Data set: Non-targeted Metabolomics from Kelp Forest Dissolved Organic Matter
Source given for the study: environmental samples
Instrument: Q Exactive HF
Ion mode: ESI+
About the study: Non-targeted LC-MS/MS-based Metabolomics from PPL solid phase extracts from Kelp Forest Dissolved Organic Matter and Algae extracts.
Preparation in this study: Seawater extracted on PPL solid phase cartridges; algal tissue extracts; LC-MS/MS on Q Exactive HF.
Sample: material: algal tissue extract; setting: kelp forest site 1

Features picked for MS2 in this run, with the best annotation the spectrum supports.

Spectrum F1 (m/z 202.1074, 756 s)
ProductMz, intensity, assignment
73.029, 1.00, C3H5O2+
84.081, 0.04, 
130.086, 0.46, C6H12NO2+ loss of C3H4O2
202.107, 0.46, precursor
Interpretation: Composition C9H16NO4+; not identified further. Likely class: Carboxylic acids and derivatives.

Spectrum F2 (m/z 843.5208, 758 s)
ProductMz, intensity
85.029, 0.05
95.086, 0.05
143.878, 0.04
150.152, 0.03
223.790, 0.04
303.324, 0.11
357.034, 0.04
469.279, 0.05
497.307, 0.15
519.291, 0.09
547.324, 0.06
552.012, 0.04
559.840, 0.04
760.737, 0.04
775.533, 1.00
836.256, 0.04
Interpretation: Unknown.

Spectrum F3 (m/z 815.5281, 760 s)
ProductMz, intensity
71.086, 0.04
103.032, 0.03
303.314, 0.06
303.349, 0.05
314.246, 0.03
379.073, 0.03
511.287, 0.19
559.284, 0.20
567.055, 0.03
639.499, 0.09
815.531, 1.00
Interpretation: Not annotated.

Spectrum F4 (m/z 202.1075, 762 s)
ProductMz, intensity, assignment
73.029, 1.00, C3H5O2+
84.081, 0.04, 
130.086, 0.46, C6H12NO2+ loss of C3H4O2
202.107, 0.45, precursor
Interpretation: Composition C9H16NO4+; not identified further. Likely class: Carboxylic acids and derivatives.

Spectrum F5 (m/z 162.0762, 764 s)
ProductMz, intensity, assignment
70.066, 0.11, C4H8N+ loss of C2H4O4
73.029, 1.00, C3H5O2+ loss of C3H7NO2
116.071, 0.35, C5H10NO2+ loss of CH2O2
162.076, 0.05, precursor
Interpretation: Composition C6H12NO4+; not identified further.

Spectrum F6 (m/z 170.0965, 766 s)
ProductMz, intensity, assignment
92.050, 0.12, C6H6N+ loss of C6H6
93.058, 0.12, C6H7N+•
114.128, 0.04, 
143.086, 0.01, C11H11+ loss of HCN
170.097, 1.00, precursor
Interpretation: Composition C12H12N+; not identified further. Likely class: Benzene and substituted derivatives.

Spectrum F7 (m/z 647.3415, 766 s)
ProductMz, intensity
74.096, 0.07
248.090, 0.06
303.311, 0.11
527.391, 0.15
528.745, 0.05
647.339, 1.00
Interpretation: No confident match or formula.

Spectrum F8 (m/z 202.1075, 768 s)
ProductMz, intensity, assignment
73.029, 1.00, C3H5O2+
130.086, 0.45, C6H12NO2+ loss of C3H4O2
202.107, 0.44, precursor
Interpretation: Composition C9H16NO4+; not identified further. Likely class: Carboxylic acids and derivatives.

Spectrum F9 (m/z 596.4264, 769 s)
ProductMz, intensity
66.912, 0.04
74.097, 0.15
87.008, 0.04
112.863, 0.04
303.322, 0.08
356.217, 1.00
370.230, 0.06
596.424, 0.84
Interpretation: Unknown.

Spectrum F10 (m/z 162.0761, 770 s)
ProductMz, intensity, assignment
70.066, 0.11, C4H8N+ loss of C2H4O4
73.029, 1.00, C3H5O2+ loss of C3H7NO2
116.071, 0.32, C5H10NO2+ loss of CH2O2
162.076, 0.04, precursor
Interpretation: Composition C6H12NO4+; not identified further.

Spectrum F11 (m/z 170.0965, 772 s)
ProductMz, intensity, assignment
91.908, 0.01, 
92.050, 0.14, C6H6N+ loss of C6H6
93.058, 0.12, C6H7N+•
114.128, 0.05, 
133.104, 0.01, 
170.097, 1.00, precursor
Interpretation: Composition C12H12N+; not identified further. Likely class: Benzene and substituted derivatives.

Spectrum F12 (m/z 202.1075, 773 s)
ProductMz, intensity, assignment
73.029, 1.00, C3H5O2+
84.081, 0.03, 
130.086, 0.48, C6H12NO2+ loss of C3H4O2
202.107, 0.45, precursor
Interpretation: Composition C9H16NO4+; not identified further. Likely class: Carboxylic acids and derivatives.

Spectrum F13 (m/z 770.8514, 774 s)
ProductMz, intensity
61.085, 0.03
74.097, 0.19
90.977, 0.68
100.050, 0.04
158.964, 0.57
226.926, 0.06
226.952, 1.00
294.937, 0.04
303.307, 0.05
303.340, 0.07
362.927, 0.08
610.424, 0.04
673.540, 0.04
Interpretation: Unassigned.

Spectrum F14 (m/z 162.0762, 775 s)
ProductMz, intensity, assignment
70.066, 0.11, C4H8N+ loss of C2H4O4
73.029, 1.00, C3H5O2+ loss of C3H7NO2
116.071, 0.34, C5H10NO2+ loss of CH2O2
162.076, 0.05, precursor
Interpretation: Composition C6H12NO4+; not identified further.

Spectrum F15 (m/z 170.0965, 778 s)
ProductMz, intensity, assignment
62.094, 0.01, 
65.039, 0.01, C5H5+
88.022, 0.01, 
92.050, 0.13, C6H6N+ loss of C6H6
93.058, 0.12, C6H7N+•
94.036, 0.01, 
114.128, 0.04, 
153.069, 0.01, 
170.096, 1.00, precursor
Interpretation: Composition C12H12N+; not identified further. Likely class: Benzene and substituted derivatives.

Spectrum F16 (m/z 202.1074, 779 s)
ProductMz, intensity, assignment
73.029, 1.00, C3H5O2+
84.081, 0.04, 
130.086, 0.48, C6H12NO2+ loss of C3H4O2
202.107, 0.44, precursor
Interpretation: Composition C9H16NO4+; not identified further. Likely class: Carboxylic acids and derivatives.

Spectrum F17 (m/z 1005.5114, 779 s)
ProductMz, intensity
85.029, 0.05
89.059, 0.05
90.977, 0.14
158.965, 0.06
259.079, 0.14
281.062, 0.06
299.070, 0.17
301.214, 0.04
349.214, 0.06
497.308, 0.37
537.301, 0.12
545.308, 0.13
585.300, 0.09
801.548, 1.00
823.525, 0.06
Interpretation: No confident match or formula.

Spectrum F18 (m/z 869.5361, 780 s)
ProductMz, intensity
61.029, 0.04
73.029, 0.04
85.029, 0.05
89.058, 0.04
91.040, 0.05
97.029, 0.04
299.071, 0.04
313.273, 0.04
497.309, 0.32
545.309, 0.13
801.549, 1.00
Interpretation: Not annotated.

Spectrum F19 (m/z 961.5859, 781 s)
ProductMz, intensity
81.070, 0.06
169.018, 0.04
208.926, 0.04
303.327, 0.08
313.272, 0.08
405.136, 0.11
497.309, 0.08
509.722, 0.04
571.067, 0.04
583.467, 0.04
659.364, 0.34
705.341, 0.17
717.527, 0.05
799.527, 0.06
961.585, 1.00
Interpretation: Unassigned.

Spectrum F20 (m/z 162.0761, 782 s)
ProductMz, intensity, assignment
70.066, 0.10, C4H8N+ loss of C2H4O4
73.029, 1.00, C3H5O2+ loss of C3H7NO2
116.071, 0.34, C5H10NO2+ loss of CH2O2
162.076, 0.05, precursor
Interpretation: Composition C6H12NO4+; not identified further.

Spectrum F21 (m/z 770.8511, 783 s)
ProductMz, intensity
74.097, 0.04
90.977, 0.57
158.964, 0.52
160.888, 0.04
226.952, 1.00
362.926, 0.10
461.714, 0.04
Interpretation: Unknown.

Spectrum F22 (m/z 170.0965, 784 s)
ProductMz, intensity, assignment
92.050, 0.13, C6H6N+ loss of C6H6
93.058, 0.12, C6H7N+•
114.128, 0.04, 
153.070, 0.01, C12H9+ loss of NH3
170.096, 1.00, precursor
Interpretation: Composition C12H12N+; not identified further. Likely class: Benzene and substituted derivatives.

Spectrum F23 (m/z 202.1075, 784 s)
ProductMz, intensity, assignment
73.029, 1.00, C3H5O2+
130.086, 0.45, C6H12NO2+ loss of C3H4O2
202.107, 0.42, precursor
Interpretation: Composition C9H16NO4+; not identified further.

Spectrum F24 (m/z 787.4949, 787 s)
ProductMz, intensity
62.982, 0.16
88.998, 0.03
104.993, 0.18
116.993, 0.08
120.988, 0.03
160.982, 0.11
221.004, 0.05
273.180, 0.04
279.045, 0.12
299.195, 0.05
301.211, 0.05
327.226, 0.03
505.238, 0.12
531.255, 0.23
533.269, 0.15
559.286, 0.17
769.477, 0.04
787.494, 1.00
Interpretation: No annotation.

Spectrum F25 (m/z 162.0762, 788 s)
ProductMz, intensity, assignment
70.066, 0.10, C4H8N+ loss of C2H4O4
73.029, 1.00, C3H5O2+ loss of C3H7NO2
116.071, 0.34, C5H10NO2+ loss of CH2O2
162.076, 0.05, precursor
Interpretation: Composition C6H12NO4+; not identified further.

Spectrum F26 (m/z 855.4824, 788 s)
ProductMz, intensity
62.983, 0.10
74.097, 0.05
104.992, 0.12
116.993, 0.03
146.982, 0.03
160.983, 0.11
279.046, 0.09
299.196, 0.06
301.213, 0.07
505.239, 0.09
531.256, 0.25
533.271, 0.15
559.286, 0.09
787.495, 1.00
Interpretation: No annotation.

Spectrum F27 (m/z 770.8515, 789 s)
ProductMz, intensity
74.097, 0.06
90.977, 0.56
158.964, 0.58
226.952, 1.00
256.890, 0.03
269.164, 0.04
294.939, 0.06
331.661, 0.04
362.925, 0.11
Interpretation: Not annotated.

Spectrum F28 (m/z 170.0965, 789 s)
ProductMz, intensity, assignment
89.116, 0.01, 
92.050, 0.14, C6H6N+ loss of C6H6
93.058, 0.13, C6H7N+•
99.092, 0.01, 
114.128, 0.04, 
143.085, 0.01, C11H11+ loss of HCN
153.070, 0.01, C12H9+ loss of NH3
170.097, 1.00, precursor
Interpretation: Composition C12H12N+; not identified further. Likely class: Benzene and substituted derivatives.

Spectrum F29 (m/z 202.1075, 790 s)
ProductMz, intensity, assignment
73.029, 1.00, C3H5O2+
130.086, 0.48, C6H12NO2+ loss of C3H4O2
156.102, 0.03, 
202.107, 0.47, precursor
Interpretation: Composition C9H16NO4+; not identified further. Likely class: Carboxylic acids and derivatives.
